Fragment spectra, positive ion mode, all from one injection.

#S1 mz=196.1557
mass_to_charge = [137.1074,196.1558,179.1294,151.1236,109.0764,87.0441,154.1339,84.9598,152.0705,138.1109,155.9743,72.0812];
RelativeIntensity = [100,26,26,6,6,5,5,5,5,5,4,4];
annotation = ["C8H13N2+ loss of CH5N3","C9H18N5+ precursor","C9H15N4+ loss of NH3","","C6H9N2+ loss of C3H9N3","","C8H16N3+ loss of CH2N2","","","","","C4H10N+"]
Interpretation: Ion C9H18N5+, likely [M+H]+ of C9H17N5; structure open. Eluted at 0.3 min.

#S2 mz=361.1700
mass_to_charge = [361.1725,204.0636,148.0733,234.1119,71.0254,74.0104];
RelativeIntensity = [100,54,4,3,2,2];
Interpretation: No confident match or formula. Eluted at 3.4 min.

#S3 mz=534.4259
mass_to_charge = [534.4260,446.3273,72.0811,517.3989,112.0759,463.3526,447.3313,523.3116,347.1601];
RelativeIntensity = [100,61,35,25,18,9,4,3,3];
annotation = ["C31H56N3O4+ precursor","C27H44NO4+ loss of C4H12N2","C4H10N+","C31H53N2O4+ loss of NH3","C6H10NO+","C27H47N2O4+ loss of C4H9N","","",""]
Interpretation: Ion formula C31H56N3O4+; adduct and structure open. Class: Steroids and steroid derivatives. Eluted at 3.4 min.

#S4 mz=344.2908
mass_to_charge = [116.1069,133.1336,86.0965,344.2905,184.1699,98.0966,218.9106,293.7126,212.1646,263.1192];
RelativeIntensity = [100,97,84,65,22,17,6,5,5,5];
annotation = ["C6H14NO+","C6H17N2O+","C5H12N+","C18H38N3O3+ precursor","C11H22NO+","C6H12N+","","","C12H22NO2+",""]
Interpretation: Ion C18H38N3O3+, likely [M+H]+ of C18H37N3O3; structure open. Eluted at 3.3 min.

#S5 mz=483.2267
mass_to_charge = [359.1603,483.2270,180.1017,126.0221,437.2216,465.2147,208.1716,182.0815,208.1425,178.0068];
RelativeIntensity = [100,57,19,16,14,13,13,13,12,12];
annotation = ["C20H19N6O+","C23H28FN8O3+ precursor","C10H14NO2+","","C22H26FN8O+ loss of CH2O2","C23H26FN8O2+ loss of H2O","","C9H12NO3+","C9H16N6+•",""]
Interpretation: Best formula C23H27FN8O3 as [M+H]+; not identified further. Eluted at 4.2 min.

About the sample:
Source: Rattus norvegicus
MS platform: Q Exactive
Preparation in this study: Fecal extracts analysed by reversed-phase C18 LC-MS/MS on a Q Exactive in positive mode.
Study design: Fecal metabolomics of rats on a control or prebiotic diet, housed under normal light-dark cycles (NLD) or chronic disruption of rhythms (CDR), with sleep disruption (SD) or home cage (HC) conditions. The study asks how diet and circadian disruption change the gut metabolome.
Treatment: control diet
Setting: chronic disruption of rhythms
Material: feces
Study: ONR Primary - Rat - fecal
Tags: ONR, Stool, metabolomics, sleep, GNPS
